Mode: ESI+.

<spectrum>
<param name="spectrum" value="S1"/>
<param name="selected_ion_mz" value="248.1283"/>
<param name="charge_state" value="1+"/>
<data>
  <ion mz="248.1278" intensity="100" label="C14H18NO3+ precursor"/>
  <ion mz="230.1180" intensity="3" label="C14H16NO2+ (H2O lost)"/>
  <ion mz="220.0820" intensity="1"/>
  <ion mz="202.0860" intensity="1" label="C12H12NO2+ (C2H6O lost)"/>
  <ion mz="204.1022" intensity="1" label="C12H14NO2+ (C2H4O lost)"/>
  <ion mz="188.1074" intensity="1" label="C12H14NO+ (C2H4O2 lost)"/>
  <ion mz="80.9479" intensity="1"/>
  <ion mz="118.0863" intensity="1" label="C5H12NO2+ (C9H6O lost)"/>
  <ion mz="202.1217" intensity="1"/>
  <ion mz="83.0493" intensity="1" label="C5H7O+ (C9H11NO2 lost)"/>
  <ion mz="203.1181" intensity="1"/>
  <ion mz="126.0547" intensity="1" label="C6H8NO2+ (C8H10O lost)"/>
  <ion mz="219.9345" intensity="1"/>
  <ion mz="224.9367" intensity="1"/>
  <ion mz="230.1537" intensity="1"/>
  <ion mz="204.1389" intensity="1" label="C13H18NO+ (CO2 lost)"/>
  <ion mz="186.1279" intensity="1" label="C13H16N+ (CH2O3 lost)"/>
  <ion mz="188.0912" intensity="1"/>
  <ion mz="206.1170" intensity="1" label="C12H16NO2+ (C2H2O lost)"/>
  <ion mz="138.0553" intensity="1" label="C7H8NO2+ (C7H10O lost)"/>
  <ion mz="129.0202" intensity="1"/>
  <ion mz="183.9741" intensity="1"/>
</data>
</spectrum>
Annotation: Ion formula C14H18NO3+; adduct and structure open. Retention time: 0.7 min.

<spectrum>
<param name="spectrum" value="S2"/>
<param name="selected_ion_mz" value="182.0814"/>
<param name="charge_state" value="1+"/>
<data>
  <ion mz="136.0758" intensity="100" label="C8H10NO+ (CH2O2 lost)"/>
  <ion mz="182.0803" intensity="49" label="C9H12NO3+ precursor"/>
  <ion mz="164.0706" intensity="43" label="C9H10NO2+ (H2O lost)"/>
  <ion mz="165.0547" intensity="38" label="C9H9O3+ (NH3 lost)"/>
  <ion mz="123.0441" intensity="34" label="C7H7O2+ (C2H5NO lost)"/>
  <ion mz="119.0492" intensity="21" label="C8H7O+ (CH5NO2 lost)"/>
  <ion mz="147.0441" intensity="18" label="C9H7O2+ (H2O + NH3 lost)"/>
  <ion mz="164.1067" intensity="10"/>
  <ion mz="154.0500" intensity="10" label="C7H8NO3+ (C2H4 lost)"/>
  <ion mz="91.0542" intensity="8" label="C7H7+ (C2H5NO3 lost)"/>
  <ion mz="154.0863" intensity="7" label="C8H12NO2+ (CO lost)"/>
  <ion mz="138.0553" intensity="4"/>
  <ion mz="141.0658" intensity="4"/>
  <ion mz="122.0602" intensity="3"/>
  <ion mz="95.0492" intensity="3"/>
  <ion mz="167.0512" intensity="3"/>
</data>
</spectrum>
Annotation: Ion formula C9H12NO3+; adduct and structure open. Retention time: 1.0 min.

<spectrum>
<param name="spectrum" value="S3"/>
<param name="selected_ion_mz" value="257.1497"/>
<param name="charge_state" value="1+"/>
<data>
  <ion mz="240.1232" intensity="100" label="C12H18NO4+ (NH3 lost)"/>
  <ion mz="257.1513" intensity="56" label="C12H21N2O4+ precursor"/>
  <ion mz="112.0758" intensity="32" label="C6H10NO+ (C6H11NO3 lost)"/>
  <ion mz="128.0708" intensity="26" label="C6H10NO2+ (C6H11NO2 lost)"/>
  <ion mz="222.1127" intensity="21" label="C12H16NO3+ (H2O + NH3 lost)"/>
  <ion mz="212.1281" intensity="13" label="C11H18NO3+ (CH3NO lost)"/>
  <ion mz="95.0492" intensity="12" label="C6H7O+ (C6H14N2O3 lost)"/>
  <ion mz="111.0442" intensity="12" label="C6H7O2+ (C6H14N2O2 lost)"/>
  <ion mz="100.0758" intensity="11" label="C5H10NO+ (C7H11NO3 lost)"/>
  <ion mz="194.1173" intensity="10" label="C11H16NO2+ (CH5NO2 lost)"/>
  <ion mz="140.0708" intensity="9" label="C7H10NO2+ (C5H11NO2 lost)"/>
  <ion mz="204.1027" intensity="6" label="C12H14NO2+ (2 H2O + NH3 lost)"/>
  <ion mz="123.0805" intensity="6"/>
  <ion mz="114.0915" intensity="5" label="C6H12NO+ (C6H9NO3 lost)"/>
  <ion mz="239.1423" intensity="5"/>
  <ion mz="130.0866" intensity="5" label="C6H12NO2+ (C6H9NO2 lost)"/>
  <ion mz="113.0597" intensity="5" label="C6H9O2+ (C6H12N2O2 lost)"/>
  <ion mz="165.0548" intensity="5" label="C9H9O3+ (C3H12N2O lost)"/>
  <ion mz="193.0838" intensity="5"/>
  <ion mz="194.0811" intensity="4" label="C10H12NO3+ (C2H9NO lost)"/>
  <ion mz="151.0757" intensity="4" label="C9H11O2+ (C3H10N2O2 lost)"/>
  <ion mz="119.0858" intensity="4" label="C9H11+ (C3H10N2O4 lost)"/>
</data>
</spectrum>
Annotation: Ion formula C12H21N2O4+; adduct and structure open. Retention time: 2.2 min.

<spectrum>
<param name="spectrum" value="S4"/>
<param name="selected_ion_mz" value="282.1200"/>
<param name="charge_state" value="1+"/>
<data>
  <ion mz="254.1250" intensity="100" label="C10H16N5O3+ (CO lost)"/>
  <ion mz="141.0661" intensity="75" label="C6H9N2O2+ (C5H7N3O2 lost)"/>
  <ion mz="219.0878" intensity="54" label="C10H11N4O2+ (CH5NO2 lost)"/>
  <ion mz="88.0871" intensity="53" label="C3H10N3+ (C8H6N2O4 lost)"/>
  <ion mz="236.1141" intensity="34" label="C10H14N5O2+ (CH2O2 lost)"/>
  <ion mz="264.0845" intensity="33" label="C11H12N4O4+•"/>
  <ion mz="113.0710" intensity="19" label="C5H9N2O+ (C6H7N3O3 lost)"/>
  <ion mz="264.1245" intensity="17"/>
  <ion mz="236.0918" intensity="15"/>
  <ion mz="246.1126" intensity="13"/>
  <ion mz="169.0719" intensity="13" label="C6H9N4O2+ (C5H7NO2 lost)"/>
  <ion mz="218.0810" intensity="13"/>
  <ion mz="123.0554" intensity="12" label="C6H7N2O+ (C5H9N3O3 lost)"/>
  <ion mz="114.0663" intensity="12" label="C4H8N3O+ (C7H8N2O3 lost)"/>
  <ion mz="265.1181" intensity="11" label="C11H15N5O3+•"/>
  <ion mz="264.1614" intensity="10"/>
  <ion mz="208.0966" intensity="10"/>
  <ion mz="220.0965" intensity="10"/>
  <ion mz="222.1489" intensity="9"/>
  <ion mz="235.9935" intensity="9"/>
  <ion mz="218.1174" intensity="8"/>
  <ion mz="263.9890" intensity="8"/>
</data>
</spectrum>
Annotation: Ion C11H16N5O4+, likely [M+H]+ of C11H15N5O4; structure open. Retention time: 2.7 min.

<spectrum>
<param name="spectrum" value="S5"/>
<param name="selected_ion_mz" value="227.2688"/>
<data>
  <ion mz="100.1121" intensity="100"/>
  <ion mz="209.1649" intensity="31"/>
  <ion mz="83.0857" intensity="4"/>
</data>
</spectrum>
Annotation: No annotation. Retention time: 2.9 min.

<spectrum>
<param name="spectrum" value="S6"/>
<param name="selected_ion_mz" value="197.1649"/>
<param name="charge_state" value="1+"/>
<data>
  <ion mz="197.1647" intensity="100" label="C11H21N2O+ precursor"/>
  <ion mz="98.0965" intensity="67" label="C6H12N+ (C5H9NO lost)"/>
  <ion mz="110.0601" intensity="43" label="C6H8NO+ (C5H13N lost)"/>
  <ion mz="180.1384" intensity="16" label="C11H18NO+ (NH3 lost)"/>
  <ion mz="137.0599" intensity="11"/>
  <ion mz="109.0648" intensity="10" label="C7H9O+ (C4H12N2 lost)"/>
  <ion mz="151.0755" intensity="10"/>
  <ion mz="82.0653" intensity="9" label="C5H8N+ (C6H13NO lost)"/>
  <ion mz="124.0759" intensity="6" label="C7H10NO+ (C4H11N lost)"/>
  <ion mz="123.0804" intensity="5"/>
  <ion mz="179.0688" intensity="5"/>
  <ion mz="179.1046" intensity="5"/>
  <ion mz="105.0700" intensity="5" label="C8H9+ (C3H12N2O lost)"/>
  <ion mz="107.0855" intensity="4" label="C8H11+ (C3H10N2O lost)"/>
  <ion mz="180.1025" intensity="4"/>
  <ion mz="152.1073" intensity="4" label="C9H14NO+ (C2H7N lost)"/>
  <ion mz="100.1120" intensity="4" label="C6H14N+ (C5H7NO lost)"/>
  <ion mz="100.0757" intensity="4" label="C5H10NO+ (C6H11N lost)"/>
  <ion mz="95.0493" intensity="4" label="C6H7O+ (C5H14N2 lost)"/>
  <ion mz="138.1278" intensity="3" label="C9H16N+ (C2H5NO lost)"/>
  <ion mz="137.0961" intensity="3" label="C9H13O+ (C2H8N2 lost)"/>
  <ion mz="93.0699" intensity="3" label="C7H9+ (C4H12N2O lost)"/>
</data>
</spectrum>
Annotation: Ion formula C11H21N2O+; adduct and structure open. Retention time: 3.0 min.

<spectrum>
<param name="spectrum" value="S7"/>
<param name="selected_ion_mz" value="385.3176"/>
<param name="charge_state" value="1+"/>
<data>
  <ion mz="385.3176" intensity="100" label="C20H41N4O3+ precursor"/>
  <ion mz="100.1122" intensity="33" label="C6H14N+"/>
  <ion mz="142.1227" intensity="18" label="C8H16NO+"/>
  <ion mz="209.1651" intensity="12" label="C12H21N2O+ (C8H20N2O2 lost)"/>
  <ion mz="210.1490" intensity="6" label="C12H20NO2+ (C8H21N3O lost)"/>
  <ion mz="269.1862" intensity="5" label="C14H25N2O3+ (C6H16N2 lost)"/>
  <ion mz="227.1755" intensity="4" label="C12H23N2O2+ (C8H18N2O lost)"/>
  <ion mz="367.3064" intensity="4" label="C20H39N4O2+ (H2O lost)"/>
  <ion mz="159.1493" intensity="3" label="C8H19N2O+"/>
  <ion mz="228.1601" intensity="2" label="C12H22NO3+ (C8H19N3 lost)"/>
  <ion mz="321.0975" intensity="2"/>
  <ion mz="83.0857" intensity="2" label="C6H11+"/>
  <ion mz="303.1225" intensity="2"/>
  <ion mz="350.1263" intensity="2"/>
  <ion mz="321.1349" intensity="1"/>
  <ion mz="331.1177" intensity="1"/>
  <ion mz="215.1072" intensity="1"/>
  <ion mz="367.0958" intensity="1"/>
  <ion mz="349.1287" intensity="1"/>
  <ion mz="102.0915" intensity="1"/>
  <ion mz="117.1387" intensity="1"/>
  <ion mz="275.0956" intensity="1"/>
</data>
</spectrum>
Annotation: Ion C20H41N4O3+, likely [M+H]+ of C20H40N4O3; structure open. Retention time: 3.5 min.
Ranked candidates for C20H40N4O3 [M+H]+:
  0.19 CC(=O)NCCCCCCNC(=O)CCCCC(=O)NCCCCCCN (in silico)
  0.81 something else

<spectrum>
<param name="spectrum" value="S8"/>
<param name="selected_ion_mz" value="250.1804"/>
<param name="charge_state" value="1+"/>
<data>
  <ion mz="250.1806" intensity="100" label="C15H24NO2+ precursor"/>
  <ion mz="91.0543" intensity="39" label="C7H7+ (C8H17NO2 lost)"/>
  <ion mz="158.1178" intensity="19" label="C8H16NO2+ (C7H8 lost)"/>
  <ion mz="232.0969" intensity="4"/>
  <ion mz="232.1322" intensity="3"/>
  <ion mz="204.1013" intensity="2"/>
  <ion mz="232.0608" intensity="2"/>
  <ion mz="123.0680" intensity="2"/>
</data>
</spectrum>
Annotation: Ion C15H24NO2+, likely [M]+ of C15H24NO2; structure open. Retention time: 3.6 min.
Ranked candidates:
  0.21 C[N+](C)(CCCCCC(=O)O)Cc1ccccc1 as [M]+ (in silico)
  0.03 8-(benzylamino)octanoic acid, O=C(O)CCCCCCCNCc1ccccc1 as [M+H]+
  0.76 something else

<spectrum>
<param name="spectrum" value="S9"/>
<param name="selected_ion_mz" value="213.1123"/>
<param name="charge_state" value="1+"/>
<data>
  <ion mz="213.1122" intensity="100" label="C11H17O4+ precursor"/>
  <ion mz="107.0856" intensity="35" label="C8H11+ (C3H6O4 lost)"/>
  <ion mz="177.0911" intensity="32" label="C11H13O2+ (2 H2O lost)"/>
  <ion mz="149.0962" intensity="30" label="C10H13O+ (CH2O2 + H2O lost)"/>
  <ion mz="121.1012" intensity="18" label="C9H13+ (C2H4O4 lost)"/>
  <ion mz="195.1017" intensity="15" label="C11H15O3+ (H2O lost)"/>
  <ion mz="135.0805" intensity="12" label="C9H11O+ (C2H6O3 lost)"/>
  <ion mz="153.0911" intensity="12" label="C9H13O2+ (C2H4O2 lost)"/>
  <ion mz="109.0649" intensity="10" label="C7H9O+ (C4H8O3 lost)"/>
  <ion mz="93.0699" intensity="8" label="C7H9+ (C4H8O4 lost)"/>
  <ion mz="167.1069" intensity="8" label="C10H15O2+ (CH2O2 lost)"/>
  <ion mz="153.0551" intensity="8"/>
  <ion mz="119.0857" intensity="7" label="C9H11+ (C2H6O4 lost)"/>
  <ion mz="147.0806" intensity="7" label="C10H11O+ (CH6O3 lost)"/>
  <ion mz="165.0914" intensity="7" label="C10H13O2+ (CH4O2 lost)"/>
  <ion mz="131.0856" intensity="6" label="C10H11+ (CH6O4 lost)"/>
  <ion mz="167.0706" intensity="5"/>
  <ion mz="123.0806" intensity="5"/>
  <ion mz="79.0544" intensity="4" label="C6H7+ (C5H10O4 lost)"/>
  <ion mz="105.0698" intensity="4" label="C8H9+ (C3H8O4 lost)"/>
  <ion mz="125.0963" intensity="4" label="C8H13O+ (C3H4O3 lost)"/>
  <ion mz="139.0754" intensity="4"/>
</data>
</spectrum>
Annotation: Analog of 7,8-dihydroxy-3,5,7-trimethyl-8,8a-dihydro-1H-isochromen-6(7H)-one (CC1=CC2=C(C)C(=O)C(C)(O)C(O)C2CO1); mass difference -12.0000, -C. Formula C11H16O4, [M+H]+. The formula is firmer than the structure. Retention time: 3.9 min.

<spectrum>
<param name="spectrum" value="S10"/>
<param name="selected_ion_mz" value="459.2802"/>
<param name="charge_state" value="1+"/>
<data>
  <ion mz="89.0598" intensity="100" label="C4H9O2+"/>
  <ion mz="133.0860" intensity="56" label="C6H13O3+"/>
  <ion mz="177.1124" intensity="13" label="C8H17O4+"/>
  <ion mz="87.0442" intensity="8" label="C4H7O2+"/>
</data>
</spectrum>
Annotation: Ion formula C20H43O11+; adduct and structure open. Possibly formed in the source. Retention time: 4.1 min.

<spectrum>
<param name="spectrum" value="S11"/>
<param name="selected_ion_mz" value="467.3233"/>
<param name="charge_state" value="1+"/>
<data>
  <ion mz="449.3125" intensity="100" label="C24H41N4O4+ (H2O lost)"/>
  <ion mz="210.1491" intensity="52" label="C12H20NO2+"/>
  <ion mz="96.0808" intensity="46" label="C6H10N+"/>
  <ion mz="354.2387" intensity="45" label="C18H32N3O4+ (C6H11NO lost)"/>
  <ion mz="337.2135" intensity="19" label="C18H29N2O4+ (C6H14N2O lost)"/>
  <ion mz="97.0649" intensity="19" label="C6H9O+"/>
  <ion mz="449.1454" intensity="13"/>
  <ion mz="467.3244" intensity="12" label="C24H43N4O5+ precursor"/>
  <ion mz="431.1358" intensity="12"/>
  <ion mz="336.2272" intensity="10"/>
  <ion mz="403.1424" intensity="10"/>
  <ion mz="227.1754" intensity="10" label="C12H23N2O2+"/>
  <ion mz="385.1292" intensity="10"/>
  <ion mz="209.1651" intensity="9" label="C12H21N2O+"/>
  <ion mz="339.1231" intensity="8"/>
  <ion mz="201.0911" intensity="8" label="C13H13O2+"/>
  <ion mz="111.0442" intensity="8" label="C6H7O2+"/>
  <ion mz="109.0649" intensity="8" label="C7H9O+"/>
  <ion mz="367.1162" intensity="8"/>
  <ion mz="95.0489" intensity="8" label="C6H7O+"/>
  <ion mz="100.1121" intensity="8" label="C6H14N+"/>
  <ion mz="269.1187" intensity="7"/>
</data>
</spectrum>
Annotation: Ion C24H43N4O5+, likely [M+H]+ of C24H42N4O5; structure open. Retention time: 4.1 min.

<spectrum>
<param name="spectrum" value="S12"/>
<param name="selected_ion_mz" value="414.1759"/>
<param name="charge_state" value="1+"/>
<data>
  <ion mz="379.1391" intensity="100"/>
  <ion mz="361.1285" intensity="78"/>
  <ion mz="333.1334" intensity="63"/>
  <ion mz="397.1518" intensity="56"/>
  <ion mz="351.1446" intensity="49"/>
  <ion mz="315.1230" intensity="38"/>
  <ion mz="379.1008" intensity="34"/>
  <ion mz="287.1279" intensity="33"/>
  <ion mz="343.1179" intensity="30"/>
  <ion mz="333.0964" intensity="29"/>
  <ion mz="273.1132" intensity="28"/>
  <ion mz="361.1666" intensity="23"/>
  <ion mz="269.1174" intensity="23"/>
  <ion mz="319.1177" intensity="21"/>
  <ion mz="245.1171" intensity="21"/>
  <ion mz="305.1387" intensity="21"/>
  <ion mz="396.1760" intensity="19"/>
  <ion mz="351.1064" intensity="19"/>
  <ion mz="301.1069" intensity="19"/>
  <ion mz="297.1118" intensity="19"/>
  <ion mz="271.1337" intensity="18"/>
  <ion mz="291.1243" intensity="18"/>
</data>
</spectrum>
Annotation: Unassigned. Retention time: 4.1 min.

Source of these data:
Source given for the study: environmental samples
Instrument: Q Exactive
Material: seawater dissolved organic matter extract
Setting: dark incubation experiment
Extract: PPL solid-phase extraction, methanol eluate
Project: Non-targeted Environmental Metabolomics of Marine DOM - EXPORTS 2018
